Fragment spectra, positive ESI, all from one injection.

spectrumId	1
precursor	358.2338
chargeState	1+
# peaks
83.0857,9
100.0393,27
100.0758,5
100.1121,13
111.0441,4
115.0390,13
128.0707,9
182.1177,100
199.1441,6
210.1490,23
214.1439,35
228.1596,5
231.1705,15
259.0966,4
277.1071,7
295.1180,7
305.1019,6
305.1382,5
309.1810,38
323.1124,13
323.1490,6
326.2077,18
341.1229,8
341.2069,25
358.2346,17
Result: Likely formula C17H31N3O5 ([M+H]+, ion C17H32N3O5+). Estimated probability 0.93. Retention time: 4.1 min.
Annotated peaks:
- 358.2346 C17H32N3O5+ (precursor)
- 341.2069 C17H29N2O5+ (NH3 lost)
- 326.2077 C16H28N3O4+ (CH4O lost)
- 309.1810 C16H25N2O4+ (CH7NO lost)
- 231.1705 C11H23N2O3+
- 228.1596 C12H22NO3+
- 214.1439 C11H20NO3+
- 210.1490 C12H20NO2+
- 199.1441 C10H19N2O2+
- 182.1177 C10H16NO2+
- 128.0707 C6H10NO2+
- 115.0390 C5H7O3+
- 111.0441 C6H7O2+
- 100.1121 C6H14N+
- 100.0758 C5H10NO+
- 100.0393 C4H6NO2+
- 83.0857 C6H11+

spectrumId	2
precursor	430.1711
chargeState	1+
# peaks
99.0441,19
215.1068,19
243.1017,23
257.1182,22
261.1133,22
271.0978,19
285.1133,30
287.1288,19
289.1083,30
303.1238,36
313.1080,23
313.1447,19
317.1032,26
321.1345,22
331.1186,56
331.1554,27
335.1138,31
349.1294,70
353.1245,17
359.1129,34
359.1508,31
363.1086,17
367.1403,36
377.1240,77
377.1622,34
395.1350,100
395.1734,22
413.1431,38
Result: Likely formula C19H24O10 ([M+NH4]+, ion C19H28NO10+). Estimated probability 0.99. Retention time: 4.1 min.
Annotated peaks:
- 413.1431 C19H25O10+ (NH3 lost)
- 395.1350 C19H23O9+ (H2O + NH3 lost)
- 377.1240 C19H21O8+ (2 H2O + NH3 lost)
- 363.1086 C18H19O8+ (CH9NO2 lost)
- 359.1129 C19H19O7+ (H9NO3 lost)
- 349.1294 C18H21O7+ (CH7NO3 lost)
- 335.1138 C17H19O7+ (C2H9NO3 lost)
- 331.1186 C18H19O6+ (CH9NO4 lost)
- 313.1080 C18H17O5+
- 303.1238 C17H19O5+
- 287.1288 C17H19O4+
- 285.1133 C17H17O4+
- 261.1133 C15H17O4+
- 257.1182 C16H17O3+
- 215.1068 C14H15O2+
- 99.0441 C5H7O2+

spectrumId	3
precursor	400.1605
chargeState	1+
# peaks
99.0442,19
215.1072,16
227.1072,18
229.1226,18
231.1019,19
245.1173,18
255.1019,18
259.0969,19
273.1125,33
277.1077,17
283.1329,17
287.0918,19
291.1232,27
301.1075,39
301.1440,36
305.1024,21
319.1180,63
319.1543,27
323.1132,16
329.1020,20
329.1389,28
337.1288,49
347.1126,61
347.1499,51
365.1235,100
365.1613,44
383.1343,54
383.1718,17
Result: The ion is C18H26NO9+. Estimated probability 1.00. Retention time: 4.1 min.
Annotated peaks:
- 383.1343 C18H23O9+ (NH3 lost)
- 365.1235 C18H21O8+ (H2O + NH3 lost)
- 347.1126 C18H19O7+ (2 H2O + NH3 lost)
- 337.1288 C17H21O7+ (CH5NO2 lost)
- 329.1020 C18H17O6+ (H9NO3 lost)
- 323.1132 C16H19O7+ (C2H7NO2 lost)
- 319.1180 C17H19O6+ (CH7NO3 lost)
- 305.1024 C16H17O6+ (C2H9NO3 lost)
- 301.1075 C17H17O5+ (CH9NO4 lost)
- 291.1232 C16H19O5+
- 287.0918 C16H15O5+
- 277.1077 C15H17O5+
- 273.1125 C16H17O4+
- 259.0969 C15H15O4+
- 255.1019 C16H15O3+
- 245.1173 C15H17O3+
- 231.1019 C14H15O3+
- 229.1226 C15H17O2+
- 227.1072 C15H15O2+
- 215.1072 C14H15O2+
- 99.0442 C5H7O2+

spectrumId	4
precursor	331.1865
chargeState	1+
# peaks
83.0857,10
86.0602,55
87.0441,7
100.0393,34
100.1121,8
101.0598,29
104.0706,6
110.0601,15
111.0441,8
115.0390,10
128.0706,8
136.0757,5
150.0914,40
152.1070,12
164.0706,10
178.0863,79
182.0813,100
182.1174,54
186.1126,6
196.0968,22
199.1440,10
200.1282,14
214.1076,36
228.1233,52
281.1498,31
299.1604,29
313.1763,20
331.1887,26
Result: Likely formula C15H26N2O6 ([M+H]+, ion C15H27N2O6+). Estimated probability 0.98. Retention time: 4.1 min.
Annotated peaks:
- 331.1887 C15H27N2O6+ (precursor)
- 313.1763 C15H25N2O5+ (H2O lost)
- 299.1604 C14H23N2O5+ (CH4O lost)
- 281.1498 C14H21N2O4+ (CH6O2 lost)
- 228.1233 C11H18NO4+
- 214.1076 C10H16NO4+
- 200.1282 C10H18NO3+
- 199.1440 C10H19N2O2+
- 196.0968 C10H14NO3+
- 186.1126 C9H16NO3+
- 182.1174 C10H16NO2+
- 182.0813 C9H12NO3+
- 178.0863 C10H12NO2+
- 164.0706 C9H10NO2+
- 152.1070 C9H14NO+
- 150.0914 C9H12NO+
- 136.0757 C8H10NO+
- 128.0706 C6H10NO2+
- 115.0390 C5H7O3+
- 111.0441 C6H7O2+
- 110.0601 C6H8NO+
- 104.0706 C4H10NO2+
- 101.0598 C5H9O2+
- 100.1121 C6H14N+
- 100.0393 C4H6NO2+
- 87.0441 C4H7O2+
- 86.0602 C4H8NO+
- 83.0857 C6H11+

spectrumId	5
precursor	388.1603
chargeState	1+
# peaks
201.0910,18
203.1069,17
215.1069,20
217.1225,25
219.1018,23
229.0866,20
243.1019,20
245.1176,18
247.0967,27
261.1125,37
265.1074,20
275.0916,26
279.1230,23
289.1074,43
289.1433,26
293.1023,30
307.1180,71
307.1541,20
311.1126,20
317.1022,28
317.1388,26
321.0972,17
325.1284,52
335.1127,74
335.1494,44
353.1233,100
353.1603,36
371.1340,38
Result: Likely formula C17H22O9 ([M+NH4]+, ion C17H26NO9+). Class: Prenol lipids. Estimated probability 0.98. Retention time: 4.1 min.
Annotated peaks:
- 371.1340 C17H23O9+ (NH3 lost)
- 353.1233 C17H21O8+ (H2O + NH3 lost)
- 335.1127 C17H19O7+ (2 H2O + NH3 lost)
- 325.1284 C16H21O7+ (CH5NO2 lost)
- 321.0972 C16H17O7+ (CH9NO2 lost)
- 317.1022 C17H17O6+ (H9NO3 lost)
- 311.1126 C15H19O7+ (C2H7NO2 lost)
- 307.1180 C16H19O6+ (CH7NO3 lost)
- 293.1023 C15H17O6+ (C2H9NO3 lost)
- 289.1074 C16H17O5+ (CH9NO4 lost)
- 279.1230 C15H19O5+
- 275.0916 C15H15O5+
- 265.1074 C14H17O5+
- 261.1125 C15H17O4+
- 247.0967 C14H15O4+
- 245.1176 C15H17O3+
- 243.1019 C15H15O3+
- 229.0866 C14H13O3+
- 219.1018 C13H15O3+
- 217.1225 C14H17O2+
- 215.1069 C14H15O2+
- 203.1069 C13H15O2+
- 201.0910 C13H13O2+

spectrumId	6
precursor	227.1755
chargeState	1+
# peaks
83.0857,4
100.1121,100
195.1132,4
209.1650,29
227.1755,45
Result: The ion is C12H23N2O2+. Estimated probability 1.00. Retention time: 4.1 min.
Annotated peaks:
- 227.1755 C12H23N2O2+ (precursor)
- 209.1650 C12H21N2O+ (H2O lost)
- 100.1121 C6H14N+
- 83.0857 C6H11+

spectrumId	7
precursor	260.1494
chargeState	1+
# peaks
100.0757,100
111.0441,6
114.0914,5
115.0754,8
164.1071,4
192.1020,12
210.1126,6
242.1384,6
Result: Likely formula C12H21NO5 ([M+H]+, ion C12H22NO5+). Estimated probability 0.99. Retention time: 4.1 min.
Annotated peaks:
- 242.1384 C12H20NO4+ (H2O lost)
- 210.1126 C11H16NO3+ (CH6O2 lost)
- 192.1020 C11H14NO2+ (CH8O3 lost)
- 164.1071 C10H14NO+ (C2H8O4 lost)
- 115.0754 C6H11O2+
- 114.0914 C6H12NO+
- 111.0441 C6H7O2+
- 100.0757 C5H10NO+
Structure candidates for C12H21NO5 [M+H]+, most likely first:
- O=C(O)CCCCCC(=O)NCCCCC(=O)O (in silico): 11%
- 6-(5-carboxypentylamino)-6-oxohexanoic acid, O=C(O)CCCCCNC(=O)CCCCC(=O)O: 4%
- CC(C)C(NC(=O)CCCCCC(=O)O)C(=O)O (in silico): 3%
- none of these: 82%

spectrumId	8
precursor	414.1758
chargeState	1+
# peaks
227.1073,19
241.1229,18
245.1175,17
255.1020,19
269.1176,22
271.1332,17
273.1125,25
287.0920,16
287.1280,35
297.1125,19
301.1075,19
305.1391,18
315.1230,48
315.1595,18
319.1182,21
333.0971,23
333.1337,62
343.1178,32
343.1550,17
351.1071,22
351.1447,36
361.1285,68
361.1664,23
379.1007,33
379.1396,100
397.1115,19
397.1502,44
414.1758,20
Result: Likely formula C19H24O9 ([M+NH4]+, ion C19H28NO9+). Estimated probability 0.99. Retention time: 4.1 min.
Annotated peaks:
- 414.1758 C19H28NO9+ (precursor)
- 397.1502 C19H25O9+ (NH3 lost)
- 379.1396 C19H23O8+ (H2O + NH3 lost)
- 361.1285 C19H21O7+ (2 H2O + NH3 lost)
- 351.1447 C18H23O7+ (CH5NO2 lost)
- 351.1071 C17H19O8+ (C2H9NO lost)
- 343.1178 C19H19O6+ (H9NO3 lost)
- 333.1337 C18H21O6+ (CH7NO3 lost)
- 333.0971 C17H17O7+ (C2H11NO2 lost)
- 319.1182 C17H19O6+ (C2H9NO3 lost)
- 315.1230 C18H19O5+ (CH9NO4 lost)
- 305.1391 C17H21O5+
- 301.1075 C17H17O5+
- 297.1125 C18H17O4+
- 287.1280 C17H19O4+
- 287.0920 C16H15O5+
- 273.1125 C16H17O4+
- 271.1332 C17H19O3+
- 269.1176 C17H17O3+
- 255.1020 C16H15O3+
- 245.1175 C15H17O3+
- 241.1229 C16H17O2+
- 227.1073 C15H15O2+

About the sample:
Source given for the study: environmental samples
Instrument: Q Exactive
Study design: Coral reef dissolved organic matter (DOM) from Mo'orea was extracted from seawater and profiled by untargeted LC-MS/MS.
Method: Q Exactive LC-MS/MS, PPL extract
Setting: coral reef, Mo'orea
Material: seawater DOM (PPL extract)
Dataset: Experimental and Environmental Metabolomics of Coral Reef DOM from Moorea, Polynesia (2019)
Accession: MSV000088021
